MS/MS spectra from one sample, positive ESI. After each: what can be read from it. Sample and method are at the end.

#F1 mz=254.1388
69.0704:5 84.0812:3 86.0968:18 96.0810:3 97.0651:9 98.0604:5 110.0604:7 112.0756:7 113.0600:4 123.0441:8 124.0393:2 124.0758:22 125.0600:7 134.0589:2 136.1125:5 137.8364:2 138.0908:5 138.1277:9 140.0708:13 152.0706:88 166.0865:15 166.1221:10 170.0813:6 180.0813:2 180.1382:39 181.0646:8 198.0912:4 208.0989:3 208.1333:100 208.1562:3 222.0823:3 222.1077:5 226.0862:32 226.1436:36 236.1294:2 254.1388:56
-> The ion is C13H20NO4+. (p = 0.99). Elutes at 196 s.
Peaks:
254.1388 = precursor
226.1436 = C12H20NO3+ loss of CO
208.1333 = C12H18NO2+ loss of CH2O2
180.1382 = C11H18NO+ loss of C2H2O3
170.0813 = C8H12NO3+ loss of C5H8O
166.1221 = C10H16NO+ loss of C3H4O3
166.0865 = C9H12NO2+ loss of C4H8O2
152.0706 = C8H10NO2+ loss of C5H10O2
140.0708 = C7H10NO2+ loss of C6H10O2
138.1277 = C9H16N+ loss of C4H4O4
138.0908 = C8H12NO+ loss of C5H8O3
136.1125 = C9H14N+ loss of C4H6O4
125.0600 = C7H9O2+ loss of C6H11NO2
124.0758 = C7H10NO+ loss of C6H10O3
123.0441 = C7H7O2+ loss of C6H13NO2
113.0600 = C6H9O2+ loss of C7H11NO2
112.0756 = C6H10NO+ loss of C7H10O3
110.0604 = C6H8NO+ loss of C7H12O3
98.0604 = C5H8NO+ loss of C8H12O3
97.0651 = C6H9O+ loss of C7H11NO3
86.0968 = C5H12N+ loss of C8H8O4
69.0704 = C5H9+ loss of C8H11NO4

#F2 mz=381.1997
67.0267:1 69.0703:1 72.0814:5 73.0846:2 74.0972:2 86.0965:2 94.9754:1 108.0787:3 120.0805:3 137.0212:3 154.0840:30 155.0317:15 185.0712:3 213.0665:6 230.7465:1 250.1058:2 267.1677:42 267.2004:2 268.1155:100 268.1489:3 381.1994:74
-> Likely formula C17H30N2O6 ([M+Na]+, ion C17H30N2NaO6+). Class: Carboxylic acids and derivatives. (p = 0.99). Elutes at 191 s.
Structure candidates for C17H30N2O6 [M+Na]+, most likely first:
0.14 CC(C)CC(NC(=O)C(CC(C)C)NC(=O)CCCC(=O)O)C(=O)O (in silico)
0.03 CCC(C)C(NC(=O)C(CC(C)C)NC(=O)CCCC(=O)O)C(=O)O (in silico)
0.83 something else
Peaks:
381.1994 = precursor
268.1155 = C11H19NNaO5+ loss of C6H11NO
267.1677 = C12H24N2NaO3+ loss of C5H6O3
155.0317 = C5H8NaO4+
154.0840 = C6H13NNaO2+
72.0814 = C4H10N+

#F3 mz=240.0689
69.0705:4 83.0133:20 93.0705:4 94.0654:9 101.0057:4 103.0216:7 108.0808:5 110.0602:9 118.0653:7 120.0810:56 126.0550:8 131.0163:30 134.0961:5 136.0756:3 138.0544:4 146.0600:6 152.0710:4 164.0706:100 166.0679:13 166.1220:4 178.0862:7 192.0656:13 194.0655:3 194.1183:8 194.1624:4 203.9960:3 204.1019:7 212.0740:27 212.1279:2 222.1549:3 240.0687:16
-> Ion formula probably C11H14NO3S+. (p = 0.58). Elutes at 196 s.
Structure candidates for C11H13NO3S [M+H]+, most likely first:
0.10 CSCCC1C(=O)OCc2ccc(C=O)n21
0.90 something else
Peaks:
240.0687 = precursor
212.0740 = C10H14NO2S+ loss of CO
192.0656 = C10H10NO3+ loss of CH4S
178.0862 = C10H12NO2+ loss of CH2OS
164.0706 = C9H10NO2+ loss of C2H4OS
152.0710 = C8H10NO2+ loss of C3H4OS
146.0600 = C9H8NO+ loss of C2H6O2S
134.0961 = C9H12N+ loss of C2H2O3S
131.0163 = C5H7O2S+ loss of C6H7NO
126.0550 = C6H8NO2+ loss of C5H6OS
120.0810 = C8H10N+ loss of C3H4O3S
118.0653 = C8H8N+ loss of C3H6O3S
110.0602 = C6H8NO+ loss of C5H6O2S
108.0808 = C7H10N+ loss of C4H4O3S
103.0216 = C4H7OS+ loss of C7H7NO2
94.0654 = C6H8N+ loss of C5H6O3S
93.0705 = C7H9+ loss of C4H5NO3S
83.0133 = C4H3O2+ loss of C7H11NOS
69.0705 = C5H9+ loss of C6H5NO3S

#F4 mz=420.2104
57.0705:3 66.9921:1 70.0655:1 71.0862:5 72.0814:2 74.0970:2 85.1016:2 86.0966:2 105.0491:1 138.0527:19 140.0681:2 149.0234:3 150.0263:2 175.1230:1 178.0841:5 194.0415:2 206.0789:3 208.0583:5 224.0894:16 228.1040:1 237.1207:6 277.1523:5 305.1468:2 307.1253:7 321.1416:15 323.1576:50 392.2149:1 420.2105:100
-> Likely formula C19H31N3O6 ([M+Na]+, ion C19H31N3NaO6+). (p = 0.98). Elutes at 200 s.
Peaks:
420.2105 = precursor
323.1576 = C14H24N2NaO5+ loss of C5H7NO
277.1523 = C13H22N2NaO3+ loss of C6H9NO3
237.1207 = C10H18N2NaO3+ loss of C9H13NO3
224.0894 = C9H15NNaO4+ loss of C10H16N2O2
208.0583 = C8H11NNaO4+
206.0789 = C9H13NNaO3+
178.0841 = C8H13NNaO2+
149.0234 = C8H5O3+
140.0681 = C5H11NNaO2+
138.0527 = C5H9NNaO2+
86.0966 = C5H12N+
85.1016 = C6H13+
74.0970 = C4H12N+
72.0814 = C4H10N+
71.0862 = C5H11+
57.0705 = C4H9+

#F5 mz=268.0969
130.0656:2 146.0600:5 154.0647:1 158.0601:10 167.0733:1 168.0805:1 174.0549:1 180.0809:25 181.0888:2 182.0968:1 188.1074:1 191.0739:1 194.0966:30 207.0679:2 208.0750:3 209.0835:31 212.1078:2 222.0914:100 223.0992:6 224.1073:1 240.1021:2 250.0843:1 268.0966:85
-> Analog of pranoprofen (CC(C(=O)O)c1ccc2c(c1)Cc1cccnc1O2); mass difference +12.0000, +C. That gives C16H13NO3 ([M+H]+). The link is tentative. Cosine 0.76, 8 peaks. Elutes at 197 s.
Peaks:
268.0966 = precursor
224.1073 = C15H14NO+ loss of CO2
222.0914 = C15H12NO+ loss of CH2O2
212.1078 = C14H14NO+ loss of C2O2
209.0835 = C14H11NO+•
194.0966 = C14H12N+ loss of C2H2O3
182.0968 = C13H12N+ loss of C3H2O3
180.0809 = C13H10N+ loss of C3H4O3
168.0805 = C12H10N+ loss of C4H4O3
154.0647 = C11H8N+ loss of C5H6O3

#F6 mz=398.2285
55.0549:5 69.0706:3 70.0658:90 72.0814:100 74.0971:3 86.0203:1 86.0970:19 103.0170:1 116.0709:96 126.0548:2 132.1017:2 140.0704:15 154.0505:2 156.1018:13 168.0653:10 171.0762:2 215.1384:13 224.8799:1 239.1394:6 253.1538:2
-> Likely formula C19H31N3O6 ([M+H]+, ion C19H32N3O6+). (p = 0.97). Elutes at 201 s.
Peaks:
239.1394 = C12H19N2O3+ loss of C7H13NO3
168.0653 = C8H10NO3+
156.1018 = C8H14NO2+
140.0704 = C7H10NO2+
116.0709 = C5H10NO2+
86.0970 = C5H12N+
72.0814 = C4H10N+
70.0658 = C4H8N+
55.0549 = C4H7+

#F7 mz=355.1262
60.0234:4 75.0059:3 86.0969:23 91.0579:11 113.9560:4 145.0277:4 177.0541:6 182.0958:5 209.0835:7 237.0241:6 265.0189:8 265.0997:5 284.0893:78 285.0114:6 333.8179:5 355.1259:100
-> The ion is C17H20N2NaO5+. Another ion of the same compound would help confirm this. (p = 0.94). Elutes at 200 s.
Peaks:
355.1259 = precursor
284.0893 = C14H15NNaO4+ loss of C3H5NO
177.0541 = C10H9O3+ loss of C7H11N2NaO2
86.0969 = C5H12N+

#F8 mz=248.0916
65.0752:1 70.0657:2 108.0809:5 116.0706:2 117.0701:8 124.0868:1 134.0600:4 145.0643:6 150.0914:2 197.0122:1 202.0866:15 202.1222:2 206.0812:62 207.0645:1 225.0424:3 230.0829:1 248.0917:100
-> Likely formula C13H13NO4 ([M+H]+, ion C13H14NO4+). (p = 0.93). Elutes at 200 s.
Peaks:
248.0917 = precursor
206.0812 = C11H12NO3+ loss of C2H2O
202.0866 = C12H12NO2+ loss of CH2O2
145.0643 = C10H9O+ loss of C3H5NO3
134.0600 = C8H8NO+ loss of C5H6O3
117.0701 = C9H9+ loss of C4H5NO4
116.0706 = C5H10NO2+ loss of C8H4O2
108.0809 = C7H10N+ loss of C6H4O4

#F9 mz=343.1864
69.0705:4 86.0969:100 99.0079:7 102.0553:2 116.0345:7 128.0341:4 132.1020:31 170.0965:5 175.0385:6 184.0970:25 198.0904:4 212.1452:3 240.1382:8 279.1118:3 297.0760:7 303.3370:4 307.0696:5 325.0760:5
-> Likely formula C16H26N2O6 ([M+H]+, ion C16H27N2O6+). Class: Carboxylic acids and derivatives. (p = 0.96). Elutes at 198 s.
Peaks:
184.0970 = C9H14NO3+ loss of C7H13NO3
175.0385 = C10H7O3+ loss of C6H20N2O3
170.0965 = C12H12N+ loss of C4H15NO6
132.1020 = C6H14NO2+
128.0341 = C5H6NO3+
116.0345 = C4H6NO3+
99.0079 = C4H3O3+
86.0969 = C5H12N+
69.0705 = C5H9+

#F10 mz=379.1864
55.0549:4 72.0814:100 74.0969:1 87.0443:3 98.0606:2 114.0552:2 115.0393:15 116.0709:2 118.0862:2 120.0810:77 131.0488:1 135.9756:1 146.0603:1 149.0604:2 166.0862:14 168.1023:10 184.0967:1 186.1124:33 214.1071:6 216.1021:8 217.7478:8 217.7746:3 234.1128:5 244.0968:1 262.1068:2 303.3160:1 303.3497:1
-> Likely formula C19H26N2O6 ([M+H]+, ion C19H27N2O6+). Class: Carboxylic acids and derivatives. (p = 0.98). Elutes at 192 s.
Structure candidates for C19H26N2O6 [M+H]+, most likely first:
0.12 CC(C)C(NC(=O)C(Cc1ccccc1)NC(=O)CCCC(=O)O)C(=O)O (in silico)
0.88 something else
Peaks:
234.1128 = C13H16NO3+ loss of C6H11NO3
216.1021 = C13H14NO2+ loss of C6H13NO4
214.1071 = C10H16NO4+ loss of C9H11NO2
186.1124 = C9H16NO3+ loss of C10H11NO3
168.1023 = C9H14NO2+
166.0862 = C9H12NO2+
120.0810 = C8H10N+
115.0393 = C5H7O3+
72.0814 = C4H10N+
55.0549 = C4H7+

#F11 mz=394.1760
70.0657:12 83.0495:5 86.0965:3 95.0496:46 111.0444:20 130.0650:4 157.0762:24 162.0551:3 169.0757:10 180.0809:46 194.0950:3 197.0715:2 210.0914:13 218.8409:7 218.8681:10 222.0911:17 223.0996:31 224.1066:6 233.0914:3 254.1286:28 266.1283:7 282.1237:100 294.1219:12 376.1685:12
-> Likely formula C22H23N3O4 ([M+H]+, ion C22H24N3O4+). (p = 0.91). Elutes at 192 s.
Peaks:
282.1237 = C16H16N3O2+ loss of C6H8O2
254.1286 = C15H16N3O+ loss of C7H8O3
224.1066 = C15H14NO+ loss of C7H10N2O3
223.0996 = C15H13NO+•
222.0911 = C15H12NO+ loss of C7H12N2O3
210.0914 = C14H12NO+ loss of C8H12N2O3
180.0809 = C13H10N+
169.0757 = C11H9N2+
157.0762 = C10H9N2+
111.0444 = C6H7O2+
95.0496 = C6H7O+
83.0495 = C5H7O+
70.0657 = C4H8N+

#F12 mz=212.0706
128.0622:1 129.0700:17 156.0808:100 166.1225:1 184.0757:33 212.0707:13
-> Formula only (level 4): ion C13H10NO2+; adduct uncertain. Elutes at 191 s.
Peaks:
212.0707 = precursor
184.0757 = C12H10NO+ loss of CO
156.0808 = C11H10N+ loss of C2O2
129.0700 = C10H9+ loss of C3HNO2

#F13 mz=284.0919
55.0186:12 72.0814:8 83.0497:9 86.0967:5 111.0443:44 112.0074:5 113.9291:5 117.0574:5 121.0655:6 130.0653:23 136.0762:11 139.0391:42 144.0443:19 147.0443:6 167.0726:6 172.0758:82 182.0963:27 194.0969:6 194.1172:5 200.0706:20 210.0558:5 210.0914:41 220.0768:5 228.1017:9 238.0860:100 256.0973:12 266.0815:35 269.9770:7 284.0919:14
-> Likely formula C16H13NO4 ([M+H]+, ion C16H14NO4+). Class: Indoles and derivatives. (p = 0.95). Elutes at 194 s.
Peaks:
284.0919 = precursor
266.0815 = C16H12NO3+ loss of H2O
256.0973 = C15H14NO3+ loss of CO
238.0860 = C15H12NO2+ loss of CH2O2
228.1017 = C14H14NO2+ loss of C2O2
220.0768 = C15H10NO+ loss of CH2O2 + H2O
210.0914 = C14H12NO+ loss of C2H2O3
210.0558 = C13H8NO2+ loss of C3H6O2
200.0706 = C12H10NO2+ loss of C4H4O2
194.0969 = C14H12N+ loss of C2H2O4
182.0963 = C13H12N+ loss of C3H2O4
172.0758 = C11H10NO+ loss of C5H4O3
147.0443 = C9H7O2+ loss of C7H7NO2
144.0443 = C9H6NO+ loss of C7H8O3
139.0391 = C7H7O3+ loss of C9H7NO
136.0762 = C8H10NO+ loss of C8H4O3
130.0653 = C9H8N+ loss of C7H6O4
121.0655 = C8H9O+ loss of C8H5NO3
111.0443 = C6H7O2+ loss of C10H7NO2
83.0497 = C5H7O+
55.0186 = C3H3O+

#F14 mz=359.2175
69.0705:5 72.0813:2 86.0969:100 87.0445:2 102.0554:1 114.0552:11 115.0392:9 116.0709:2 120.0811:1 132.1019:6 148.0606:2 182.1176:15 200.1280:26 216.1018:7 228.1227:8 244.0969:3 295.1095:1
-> Likely formula C17H30N2O6 ([M+H]+, ion C17H31N2O6+). Class: Carboxylic acids and derivatives. (p = 0.99). Elutes at 199 s.
Structure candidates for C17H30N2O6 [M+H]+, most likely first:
0.12 CCC(C)C(NC(=O)C(NC(=O)CCCC(=O)O)C(C)CC)C(=O)O (in silico)
0.88 something else
Peaks:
228.1227 = C11H18NO4+ loss of C6H13NO2
200.1280 = C10H18NO3+ loss of C7H13NO3
182.1176 = C10H16NO2+ loss of C7H15NO4
132.1019 = C6H14NO2+
115.0392 = C5H7O3+
114.0552 = C5H8NO2+
86.0969 = C5H12N+
69.0705 = C5H9+

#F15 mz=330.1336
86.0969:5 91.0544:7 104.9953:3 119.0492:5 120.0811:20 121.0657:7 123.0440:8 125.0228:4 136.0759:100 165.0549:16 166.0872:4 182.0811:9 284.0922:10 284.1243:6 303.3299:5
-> Level 3: related to the [M+H]+ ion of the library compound, O=C(CCc1ccccc1)NC(Cc1ccc(O)cc1)C(=O)O, with +O (+15.9949 Da). So [M+H]+ of C18H19NO5. Most simply an extra oxygen (hydroxylated or oxidized form), position undetermined. The formula is firmer than the structure. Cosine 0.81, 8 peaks. Elutes at 193 s.
Peaks:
182.0811 = C9H12NO3+ loss of C9H8O2
165.0549 = C9H9O3+ loss of C9H11NO2
136.0759 = C8H10NO+ loss of C10H10O4
123.0440 = C7H7O2+
121.0657 = C8H9O+
119.0492 = C8H7O+
91.0544 = C7H7+

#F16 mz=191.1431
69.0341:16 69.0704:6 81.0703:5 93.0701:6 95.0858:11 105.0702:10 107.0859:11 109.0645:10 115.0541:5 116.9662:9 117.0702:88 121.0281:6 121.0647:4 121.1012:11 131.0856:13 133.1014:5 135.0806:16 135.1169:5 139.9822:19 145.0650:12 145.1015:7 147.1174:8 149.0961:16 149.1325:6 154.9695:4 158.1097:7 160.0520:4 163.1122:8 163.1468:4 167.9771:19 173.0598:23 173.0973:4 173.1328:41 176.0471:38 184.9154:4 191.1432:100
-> The ion is C13H19O+. (p = 1.00). Elutes at 196 s.
Structure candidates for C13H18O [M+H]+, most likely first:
0.27 Damascenone, CC=CC(=O)C1=C(C)C=CCC1(C)C
0.14 4-[(E)-but-2-enylidene]-3,5,5-trimethylcyclohex-2-en-1-one, CC=CC=C1C(C)=CC(=O)CC1(C)C
0.04 4,8,8a-trimethyl-1,4a,5,6-tetrahydronaphthalen-2-one, CC1=CC(=O)CC2(C)C(C)=CCCC12
0.55 something else
Peaks:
191.1432 = precursor
173.1328 = C13H17+ loss of H2O
163.1122 = C11H15O+ loss of C2H4
149.1325 = C11H17+ loss of C2H2O
149.0961 = C10H13O+ loss of C3H6
147.1174 = C11H15+ loss of C2H4O
145.1015 = C11H13+ loss of C2H6O
135.1169 = C10H15+ loss of C3H4O
135.0806 = C9H11O+ loss of C4H8
133.1014 = C10H13+ loss of C3H6O
131.0856 = C10H11+ loss of C3H8O
121.1012 = C9H13+ loss of C4H6O
121.0647 = C8H9O+ loss of C5H10
117.0702 = C9H9+ loss of C4H10O
109.0645 = C7H9O+ loss of C6H10
107.0859 = C8H11+ loss of C5H8O
105.0702 = C8H9+ loss of C5H10O
95.0858 = C7H11+ loss of C6H8O
93.0701 = C7H9+ loss of C6H10O
81.0703 = C6H9+ loss of C7H10O
69.0704 = C5H9+ loss of C8H10O
69.0341 = C4H5O+ loss of C9H14

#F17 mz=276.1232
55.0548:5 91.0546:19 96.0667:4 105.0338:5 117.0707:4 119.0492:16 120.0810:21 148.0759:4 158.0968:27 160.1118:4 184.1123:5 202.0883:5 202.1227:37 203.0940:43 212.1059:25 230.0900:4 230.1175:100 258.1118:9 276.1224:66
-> The ion is C15H18NO4+. Class: Carboxylic acids and derivatives. (p = 1.00). Elutes at 195 s.
Peaks:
276.1224 = precursor
230.1175 = C14H16NO2+ loss of CH2O2
203.0940 = C12H13NO2+•
202.1227 = C13H16NO+ loss of C2H2O3
184.1123 = C13H14N+ loss of C2H4O4
160.1118 = C11H14N+ loss of C4H4O4
158.0968 = C11H12N+ loss of C4H6O4
120.0810 = C8H10N+ loss of C7H8O4
119.0492 = C8H7O+ loss of C7H11NO3
105.0338 = C7H5O+ loss of C8H13NO3
91.0546 = C7H7+ loss of C8H11NO4
55.0548 = C4H7+

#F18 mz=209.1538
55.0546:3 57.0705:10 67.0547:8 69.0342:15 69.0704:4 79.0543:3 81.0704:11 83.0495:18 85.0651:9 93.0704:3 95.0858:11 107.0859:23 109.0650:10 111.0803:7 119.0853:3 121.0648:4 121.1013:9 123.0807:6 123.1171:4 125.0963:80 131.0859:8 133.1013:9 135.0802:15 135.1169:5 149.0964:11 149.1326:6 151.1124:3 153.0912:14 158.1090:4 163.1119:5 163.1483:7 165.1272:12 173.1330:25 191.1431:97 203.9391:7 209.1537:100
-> The ion is C13H21O2+. (p = 1.00). Elutes at 194 s.
Structure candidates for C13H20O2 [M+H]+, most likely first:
0.19 CC(=O)C=CC12OC1(C)CCCC2(C)C
0.03 Theaspirone, CC1=CC(=O)CC(C)(C)C12CCC(C)O2
0.78 something else
Peaks:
209.1537 = precursor
191.1431 = C13H19O+ loss of H2O
173.1330 = C13H17+ loss of 2 H2O
165.1272 = C11H17O+ loss of C2H4O
163.1483 = C12H19+ loss of CH2O2
163.1119 = C11H15O+ loss of C2H6O
153.0912 = C9H13O2+ loss of C4H8
149.1326 = C11H17+ loss of C2H4O2
149.0964 = C10H13O+ loss of C3H8O
135.1169 = C10H15+ loss of C3H6O2
135.0802 = C9H11O+ loss of C4H10O
133.1013 = C10H13+ loss of C3H8O2
131.0859 = C10H11+ loss of C3H10O2
125.0963 = C8H13O+ loss of C5H8O
123.1171 = C9H15+ loss of C4H6O2
123.0807 = C8H11O+ loss of C5H10O
121.1013 = C9H13+ loss of C4H8O2
111.0803 = C7H11O+ loss of C6H10O
109.0650 = C7H9O+ loss of C6H12O
107.0859 = C8H11+ loss of C5H10O2
95.0858 = C7H11+ loss of C6H10O2
85.0651 = C5H9O+ loss of C8H12O
83.0495 = C5H7O+ loss of C8H14O
81.0704 = C6H9+ loss of C7H12O2
69.0704 = C5H9+ loss of C8H12O2
69.0342 = C4H5O+ loss of C9H16O
67.0547 = C5H7+ loss of C8H14O2
57.0705 = C4H9+ loss of C9H12O2

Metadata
Listed for the study as a whole: Botrytis cinerea, Bacillus subtilis
Instrument: Q Exactive HF
Study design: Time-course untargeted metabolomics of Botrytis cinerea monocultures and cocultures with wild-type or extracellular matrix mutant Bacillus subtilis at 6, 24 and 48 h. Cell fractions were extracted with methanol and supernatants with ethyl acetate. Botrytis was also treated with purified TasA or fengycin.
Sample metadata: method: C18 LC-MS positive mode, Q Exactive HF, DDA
Study: Botrytis-Bacillus - Interaction
Keywords: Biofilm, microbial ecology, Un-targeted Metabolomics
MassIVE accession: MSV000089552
